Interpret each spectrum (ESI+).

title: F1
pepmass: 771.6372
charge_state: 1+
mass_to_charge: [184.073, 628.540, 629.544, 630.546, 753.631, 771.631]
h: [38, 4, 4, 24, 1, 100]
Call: Lipid: SM 39:2;O2 (C44H87N2O6P, [M+H]+). Retention 422 s.
Annotated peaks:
  184.073: C5H15NO4P+
  771.631: C44H88N2O6P+ precursor

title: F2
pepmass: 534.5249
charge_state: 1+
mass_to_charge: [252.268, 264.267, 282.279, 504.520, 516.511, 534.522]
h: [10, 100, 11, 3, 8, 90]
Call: Ion formula C35H68NO2+; adduct and structure open. (p = 1.00). Retention 428 s.
Annotated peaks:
  252.268: C17H34N+
  264.267: C18H34N+
  282.279: C18H36NO+
  516.511: C35H66NO+ (H2O lost)
  534.522: C35H68NO2+ precursor

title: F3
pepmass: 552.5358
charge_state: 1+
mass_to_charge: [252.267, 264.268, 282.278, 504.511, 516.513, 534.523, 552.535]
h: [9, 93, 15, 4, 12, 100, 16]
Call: [M+H]+ of Cer 18:1;O2/17:0, C35H69NO3 (rule-based lipid annotation). Retention 428 s.
Annotated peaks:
  252.267: C17H34N+
  264.268: C18H34N+
  282.278: C18H36NO+
  516.513: C35H66NO+ (2 H2O lost)
  534.523: C35H68NO2+ (H2O lost)
  552.535: C35H70NO3+ precursor

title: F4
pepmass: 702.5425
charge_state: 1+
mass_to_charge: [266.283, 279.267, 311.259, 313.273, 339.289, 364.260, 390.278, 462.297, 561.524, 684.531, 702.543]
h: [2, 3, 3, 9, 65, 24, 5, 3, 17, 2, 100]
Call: C39H77NO7P+; most likely C39H76NO7P as [M+H]+. No structure assigned. Class: Glycerophospholipids. (p = 1.00). Retention 431 s.
Annotated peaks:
  279.267: C19H35O+
  311.259: C19H35O3+
  313.273: C19H37O3+
  339.289: C21H39O3+
  364.260: C18H39NO4P+
  390.278: C20H41NO4P+
  462.297: C23H45NO6P+
  561.524: C37H69O3+ (C2H8NO4P lost)
  702.543: C39H77NO7P+ precursor

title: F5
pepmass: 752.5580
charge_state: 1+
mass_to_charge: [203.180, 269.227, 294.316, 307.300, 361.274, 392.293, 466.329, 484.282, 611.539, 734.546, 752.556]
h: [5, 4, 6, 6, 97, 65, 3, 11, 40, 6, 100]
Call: [M+H]+ of PE O-38:5, C43H78NO7P. (p = 0.99). Retention 439 s.
Annotated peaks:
  203.180: C15H23+
  269.227: C20H29+
  294.316: C20H40N+
  307.300: C21H39O+
  361.274: C23H37O3+
  484.282: C25H43NO6P+
  611.539: C41H71O3+ (C2H8NO4P lost)
  734.546: C43H77NO6P+ (H2O lost)
  752.556: C43H79NO7P+ precursor

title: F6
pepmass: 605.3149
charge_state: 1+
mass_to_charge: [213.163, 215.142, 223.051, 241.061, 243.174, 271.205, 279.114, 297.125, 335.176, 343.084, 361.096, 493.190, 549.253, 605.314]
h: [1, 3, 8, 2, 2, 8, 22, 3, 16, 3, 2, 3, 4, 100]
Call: C33H50O6P2, [M+H]+: Bis (2,4-di-tert-butylphenyl) pentaerythritol diphosphite or an isomer (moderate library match). C(C)(C)(C)c1ccc(OP2OCC3(CO2)COP(Oc2ccc(C(C)(C)C)cc2C(C)(C)C)OC3)c(C(C)(C)C)c1. Retention 441 s.
Annotated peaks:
  213.163: C16H21+
  215.142: C15H19O+
  243.174: C17H23O+
  271.205: C19H27O+
  605.314: C33H51O6P2+ precursor

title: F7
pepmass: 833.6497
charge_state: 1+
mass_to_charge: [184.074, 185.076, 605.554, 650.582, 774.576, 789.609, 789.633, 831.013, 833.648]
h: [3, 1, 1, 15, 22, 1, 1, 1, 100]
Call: [M+Na]+ of SM 42:3;O2, C47H91N2O6P. (p = 0.95). Retention 442 s.
Annotated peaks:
  774.576: C44H82NNaO6P+ (C3H9N lost)
  833.648: C47H91N2NaO6P+ precursor

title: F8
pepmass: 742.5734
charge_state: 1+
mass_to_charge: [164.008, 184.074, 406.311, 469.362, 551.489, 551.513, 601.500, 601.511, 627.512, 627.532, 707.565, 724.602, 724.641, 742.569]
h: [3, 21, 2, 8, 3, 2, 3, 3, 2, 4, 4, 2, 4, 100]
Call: Lipid: PC O-34:3 (C42H80NO7P, [M+H]+). Sum composition; the individual chains are not resolved. Retention 444 s.
Annotated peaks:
  184.074: C5H15NO4P+
  406.311: C28H40NO+
  469.362: C24H54O6P+
  627.512: C37H72O5P+ (C5H9NO2 lost)
  627.532: C41H71O4+ (CH10NO3P lost)
  742.569: C42H81NO7P+ precursor

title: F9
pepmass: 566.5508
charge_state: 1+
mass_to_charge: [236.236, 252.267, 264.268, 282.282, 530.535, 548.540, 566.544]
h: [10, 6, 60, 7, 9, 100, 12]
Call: [M+H]+ of Cer 18:1;O2/18:0, C36H71NO3 (rule-based lipid annotation). Retention 449 s.
Annotated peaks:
  236.236: C16H30N+
  252.267: C17H34N+
  264.268: C18H34N+
  548.540: C36H70NO2+ (H2O lost)

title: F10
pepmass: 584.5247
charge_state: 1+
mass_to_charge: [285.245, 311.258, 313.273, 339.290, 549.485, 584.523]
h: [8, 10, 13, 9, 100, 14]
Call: C35H70NO5+; most likely C35H66O5 as [M+NH4]+. No structure assigned. Class: Glycerolipids. (p = 1.00). Retention 453 s.
Annotated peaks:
  311.258: C19H35O3+
  313.273: C19H37O3+
  339.290: C21H39O3+
  549.485: C35H65O4+ (H2O + NH3 lost)
  584.523: C35H70NO5+ precursor

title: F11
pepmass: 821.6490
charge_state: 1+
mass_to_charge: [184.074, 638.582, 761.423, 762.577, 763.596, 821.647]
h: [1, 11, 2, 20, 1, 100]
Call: C46H91N2NaO6P+; most likely C46H91N2O6P as [M+Na]+. No structure assigned. Class: Sphingolipids. (p = 0.99). Retention 458 s.
Annotated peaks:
  762.577: C43H82NNaO6P+ (C3H9N lost)
  763.596: C44H85NaO6P+ (C2H6N2 lost)
  821.647: C46H91N2NaO6P+ precursor

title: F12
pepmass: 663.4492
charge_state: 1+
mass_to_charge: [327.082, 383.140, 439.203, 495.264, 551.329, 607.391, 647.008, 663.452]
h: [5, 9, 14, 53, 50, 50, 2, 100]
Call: Neutral formula C42H63O4P ([M+H]+); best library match Tris(2,4-di-tert-butylphenyl)phosphate, SMILES CC(C)(C)c1ccc(OP(=O)(Oc2ccc(C(C)(C)C)cc2C(C)(C)C)Oc2ccc(C(C)(C)C)cc2C(C)(C)C)c(C(C)(C)C)c1. Retention 459 s.
Annotated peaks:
  383.140: C22H24O4P+
  439.203: C26H32O4P+
  495.264: C30H40O4P+ (C12H24 lost)
  551.329: C34H48O4P+ (C8H16 lost)
  607.391: C38H56O4P+ (C4H8 lost)
  663.452: C42H64O4P+ precursor

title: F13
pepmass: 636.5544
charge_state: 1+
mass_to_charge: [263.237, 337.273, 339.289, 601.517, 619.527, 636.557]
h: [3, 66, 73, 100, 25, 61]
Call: Level 3: DG 18:1_18:2 | C39H70O5 | [M+NH4]+. Retention 462 s.
Annotated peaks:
  337.273: C21H37O3+
  339.289: C21H39O3+
  601.517: C39H69O4+ (H2O + NH3 lost)
  619.527: C39H71O5+ (NH3 lost)
  636.557: C39H74NO5+ precursor

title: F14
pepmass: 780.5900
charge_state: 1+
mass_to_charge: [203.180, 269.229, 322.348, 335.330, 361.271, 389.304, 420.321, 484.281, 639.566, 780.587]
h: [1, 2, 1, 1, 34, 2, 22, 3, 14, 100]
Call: Ion formula C45H83NO7P+; adduct and structure open. (p = 1.00). Retention 472 s.
Annotated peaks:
  335.330: C23H43O+
  361.271: C23H37O3+
  389.304: C25H41O3+
  420.321: C26H44O4+•
  484.281: C25H43NO6P+
  780.587: C45H83NO7P+ precursor

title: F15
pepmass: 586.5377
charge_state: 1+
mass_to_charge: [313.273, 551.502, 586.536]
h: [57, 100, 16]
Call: Head-group and chain ions give diacylglycerol: DG 16:0_16:0, C35H68O5, [M+NH4]+. Retention 477 s.
Annotated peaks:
  313.273: C19H37O3+
  551.502: C35H67O4+ (H2O + NH3 lost)
  586.536: C35H72NO5+ precursor

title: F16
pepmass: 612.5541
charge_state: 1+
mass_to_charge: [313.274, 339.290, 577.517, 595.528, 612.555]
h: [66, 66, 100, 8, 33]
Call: Lipid: DG 16:0_18:1 (C37H70O5, [M+NH4]+). Retention 478 s.
Annotated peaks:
  313.274: C19H37O3+
  339.290: C21H39O3+
  577.517: C37H69O4+ (H2O + NH3 lost)
  595.528: C37H71O5+ (NH3 lost)
  612.555: C37H74NO5+ precursor

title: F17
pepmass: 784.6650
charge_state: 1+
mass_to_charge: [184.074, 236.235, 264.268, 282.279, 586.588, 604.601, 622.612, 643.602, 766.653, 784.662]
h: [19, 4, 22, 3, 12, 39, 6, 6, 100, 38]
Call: C46H90NO8+; most likely C46H89NO8 as [M+H]+. No structure assigned. Class: Sphingolipids. (p = 1.00). Retention 478 s.
Annotated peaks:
  184.074: C9H12O4+•
  264.268: C18H34N+
  586.588: C40H76NO+ (C6H14O7 lost)
  604.601: C40H78NO2+ (C6H12O6 lost)
  622.612: C40H80NO3+ (C6H10O5 lost)
  643.602: C43H79O3+ (C3H11NO5 lost)
  766.653: C46H88NO7+ (H2O lost)
  784.662: C46H90NO8+ precursor

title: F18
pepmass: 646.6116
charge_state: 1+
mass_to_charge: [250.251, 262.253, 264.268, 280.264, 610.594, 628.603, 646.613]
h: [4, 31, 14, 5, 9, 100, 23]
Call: C42H80NO3+; most likely C42H79NO3 as [M+H]+. No structure assigned. (p = 0.99). Retention 490 s.
Annotated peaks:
  262.253: C18H32N+
  264.268: C18H34N+
  280.264: C18H34NO+
  610.594: C42H76NO+ (2 H2O lost)
  628.603: C42H78NO2+ (H2O lost)
  646.613: C42H80NO3+ precursor

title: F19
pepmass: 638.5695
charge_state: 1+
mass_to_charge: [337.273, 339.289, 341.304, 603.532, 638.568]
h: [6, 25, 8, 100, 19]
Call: [M+NH4]+ of DG 18:1_18:1, C39H72O5 (rule-based lipid annotation). Retention 492 s.
Annotated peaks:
  337.273: C21H37O3+
  339.289: C21H39O3+
  341.304: C21H41O3+
  603.532: C39H71O4+ (H2O + NH3 lost)
  638.568: C39H76NO5+ precursor

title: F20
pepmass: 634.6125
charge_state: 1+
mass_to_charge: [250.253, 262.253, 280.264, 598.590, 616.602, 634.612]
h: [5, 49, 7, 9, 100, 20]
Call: C41H80NO3+; most likely C41H79NO3 as [M+H]+. No structure assigned. (p = 0.99). Retention 503 s.
Annotated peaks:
  250.253: C17H32N+
  262.253: C18H32N+
  280.264: C18H34NO+
  598.590: C41H76NO+ (2 H2O lost)
  616.602: C41H78NO2+ (H2O lost)
  634.612: C41H80NO3+ precursor

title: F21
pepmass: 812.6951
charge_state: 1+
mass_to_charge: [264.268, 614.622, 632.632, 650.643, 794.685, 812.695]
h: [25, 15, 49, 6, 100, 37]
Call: C48H94NO8+; most likely C48H93NO8 as [M+H]+. No structure assigned. Class: Sphingolipids. (p = 1.00). Retention 503 s.
Annotated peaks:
  264.268: C18H34N+
  614.622: C42H80NO+ (C6H14O7 lost)
  632.632: C42H82NO2+ (C6H12O6 lost)
  650.643: C42H84NO3+ (C6H10O5 lost)
  794.685: C48H92NO7+ (H2O lost)
  812.695: C48H94NO8+ precursor

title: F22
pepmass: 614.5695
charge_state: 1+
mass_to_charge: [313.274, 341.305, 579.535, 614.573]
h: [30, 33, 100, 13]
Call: Tentative composition C37H76NO5+. Retention 505 s.
Annotated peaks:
  313.274: C19H37O3+
  341.305: C21H41O3+
  579.535: C37H71O4+ (H2O + NH3 lost)
  614.573: C37H76NO5+ precursor

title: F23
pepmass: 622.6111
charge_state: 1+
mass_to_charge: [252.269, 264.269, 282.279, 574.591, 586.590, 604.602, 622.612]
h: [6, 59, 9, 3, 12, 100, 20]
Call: Lipid: Cer 18:1;O2/22:0 (C40H79NO3, [M+H]+). Retention 508 s.
Annotated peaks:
  252.269: C17H34N+
  264.269: C18H34N+
  282.279: C18H36NO+
  586.590: C40H76NO+ (2 H2O lost)
  604.602: C40H78NO2+ (H2O lost)
  622.612: C40H80NO3+ precursor

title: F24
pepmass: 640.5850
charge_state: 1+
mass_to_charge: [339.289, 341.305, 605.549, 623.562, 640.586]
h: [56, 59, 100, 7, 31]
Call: Level 3: DG 18:0_18:1 | C39H74O5 | [M+NH4]+. Double-bond positions are not determined. Retention 508 s.
Annotated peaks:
  339.289: C21H39O3+
  341.305: C21H41O3+
  605.549: C39H73O4+ (H2O + NH3 lost)
  623.562: C39H75O5+ (NH3 lost)
  640.586: C39H78NO5+ precursor

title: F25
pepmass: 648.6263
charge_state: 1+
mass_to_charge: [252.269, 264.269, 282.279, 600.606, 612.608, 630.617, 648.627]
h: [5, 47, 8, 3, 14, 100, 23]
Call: Cer 18:1;O2/24:1, C42H81NO3, [M+H]+; ceramide by its class-specific fragments. Retention 508 s.
Annotated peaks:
  252.269: C17H34N+
  264.269: C18H34N+
  282.279: C18H36NO+
  612.608: C42H78NO+ (2 H2O lost)
  630.617: C42H80NO2+ (H2O lost)
  648.627: C42H82NO3+ precursor

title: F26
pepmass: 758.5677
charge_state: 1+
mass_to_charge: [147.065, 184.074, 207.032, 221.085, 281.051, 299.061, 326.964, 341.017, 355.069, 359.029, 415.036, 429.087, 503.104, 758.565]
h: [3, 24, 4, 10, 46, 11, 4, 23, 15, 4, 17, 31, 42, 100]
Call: [M+H]+ of PC 34:2, C42H80NO8P (rule-based lipid annotation). Retention 514 s.
Annotated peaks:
  147.065: C6H11O4+
  184.074: C5H15NO4P+
  221.085: C15H11NO+•
  758.565: C42H81NO8P+ precursor

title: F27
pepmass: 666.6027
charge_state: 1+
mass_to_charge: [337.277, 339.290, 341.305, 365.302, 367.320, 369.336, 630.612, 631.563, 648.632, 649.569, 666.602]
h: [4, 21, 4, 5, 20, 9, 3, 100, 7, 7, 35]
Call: Fragments are those of a diacylglycerol. Mass fits DG 38:2, C41H76O5, as [M+NH4]+. Retention 515 s.
Annotated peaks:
  339.290: C21H39O3+
  367.320: C23H43O3+
  369.336: C23H45O3+
  631.563: C41H75O4+ (H2O + NH3 lost)
  666.602: C41H80NO5+ precursor

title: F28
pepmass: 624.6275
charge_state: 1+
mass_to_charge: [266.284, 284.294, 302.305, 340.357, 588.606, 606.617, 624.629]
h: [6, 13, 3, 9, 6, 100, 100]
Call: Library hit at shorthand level: Cer 40:0;O2 | C40H81NO3 | [M+H]+. Sum composition; the individual chains are not resolved. Compound class: ceramide. Retention 518 s.
Annotated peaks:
  266.284: C18H36N+
  284.294: C18H38NO+
  302.305: C18H40NO2+
  340.357: C22H46NO+
  588.606: C40H78NO+ (2 H2O lost)
  606.617: C40H80NO2+ (H2O lost)
  624.629: C40H82NO3+ precursor

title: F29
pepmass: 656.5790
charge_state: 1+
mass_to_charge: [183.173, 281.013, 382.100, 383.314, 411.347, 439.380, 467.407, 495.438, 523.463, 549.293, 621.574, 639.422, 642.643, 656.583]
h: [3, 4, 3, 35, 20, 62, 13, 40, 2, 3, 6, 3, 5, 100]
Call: Lipid: TG 36:0 (C39H74O6, [M+NH4]+). Retention 526 s.
Annotated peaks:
  183.173: C12H23O+
  383.314: C23H43O4+
  411.347: C25H47O4+
  439.380: C27H51O4+
  467.407: C29H55O4+ (C10H23NO2 lost)
  495.438: C31H59O4+ (C8H19NO2 lost)
  656.583: C39H78NO6+ precursor

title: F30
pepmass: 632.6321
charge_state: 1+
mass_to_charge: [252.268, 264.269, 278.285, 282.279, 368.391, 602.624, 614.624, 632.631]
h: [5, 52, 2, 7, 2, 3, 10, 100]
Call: Ion formula C42H82NO2+; adduct and structure open. Class: Sphingolipids. (p = 1.00). Retention 534 s.
Annotated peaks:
  252.268: C17H34N+
  264.269: C18H34N+
  282.279: C18H36NO+
  602.624: C41H80NO+ (CH2O lost)
  614.624: C42H80NO+ (H2O lost)
  632.631: C42H82NO2+ precursor

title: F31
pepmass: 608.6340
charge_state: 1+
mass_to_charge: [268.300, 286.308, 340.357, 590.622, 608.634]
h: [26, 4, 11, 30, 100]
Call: C40H82NO2+; most likely C40H81NO2 as [M+H]+. No structure assigned. Class: Fatty Acyls. (p = 1.00). Retention 538 s.
Annotated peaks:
  268.300: C18H38N+
  340.357: C22H46NO+
  590.622: C40H80NO+ (H2O lost)
  608.634: C40H82NO2+ precursor
Candidates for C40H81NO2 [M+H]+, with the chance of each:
  0.30 N-[(2S,3R)-3-hydroxyoctadecan-2-yl]docosanamide, CCCCCCCCCCCCCCCCCCCCCC(=O)NC(C)C(O)CCCCCCCCCCCCCCC
  0.05 CCCCCCCCCCCCCCCCCCCCCC(=O)NC(CO)CCCCCCCCCCCCCCCC (in silico)
  0.65 other

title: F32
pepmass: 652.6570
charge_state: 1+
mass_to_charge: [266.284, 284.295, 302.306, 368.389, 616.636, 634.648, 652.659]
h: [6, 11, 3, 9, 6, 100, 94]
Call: C42H85NO3, seen as [M+H]+: Cer 42:0;O2. Belongs to ceramide. Retention 544 s.
Annotated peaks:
  266.284: C18H36N+
  284.295: C18H38NO+
  302.306: C18H40NO2+
  368.389: C24H50NO+
  616.636: C42H82NO+ (2 H2O lost)
  634.648: C42H84NO2+ (H2O lost)
  652.659: C42H86NO3+ precursor

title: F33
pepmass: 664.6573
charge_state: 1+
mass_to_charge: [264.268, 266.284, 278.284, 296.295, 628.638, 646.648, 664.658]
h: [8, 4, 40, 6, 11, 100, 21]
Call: C43H86NO3+; most likely C43H85NO3 as [M+H]+. No structure assigned. Class: Sphingolipids. (p = 0.99). Retention 545 s.
Annotated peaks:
  264.268: C18H34N+
  278.284: C19H36N+
  296.295: C19H38NO+
  628.638: C43H82NO+ (2 H2O lost)
  646.648: C43H84NO2+ (H2O lost)
  664.658: C43H86NO3+ precursor

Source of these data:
Sample origin: Homo sapiens
Study design: Plasma lipidomics of patients with metabolic syndrome across several clinic visits, compared with control subjects. Pooled plasma, experiment pools and lipid standards serve as quality controls.
Sample metadata: material: plasma; clinical group: metabolic syndrome; time: visit 1
Data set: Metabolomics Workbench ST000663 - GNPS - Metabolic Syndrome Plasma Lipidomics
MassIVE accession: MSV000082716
